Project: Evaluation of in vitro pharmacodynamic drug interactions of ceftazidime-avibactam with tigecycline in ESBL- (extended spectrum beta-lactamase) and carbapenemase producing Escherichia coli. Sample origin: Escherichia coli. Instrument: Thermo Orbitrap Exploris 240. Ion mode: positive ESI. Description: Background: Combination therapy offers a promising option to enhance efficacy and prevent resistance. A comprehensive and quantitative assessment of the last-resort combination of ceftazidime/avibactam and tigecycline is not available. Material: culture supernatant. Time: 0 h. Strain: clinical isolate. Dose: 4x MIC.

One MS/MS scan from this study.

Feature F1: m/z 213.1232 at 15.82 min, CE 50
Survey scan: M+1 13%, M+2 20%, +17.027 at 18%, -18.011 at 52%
mz=54.9496, intensity=40 | mz=58.0652, intensity=100, annotation=C3H8N+ | mz=61.0722, intensity=39 | mz=70.0651, intensity=64, annotation=C4H8N+ | mz=72.0806, intensity=53, annotation=C4H10N+ | mz=193.7725, intensity=42 | mz=213.1214, intensity=43, annotation=C10H17N2O3+ precursor

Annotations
F1 (213.1232): Ion formula C10H17N2O3+; adduct and structure open.
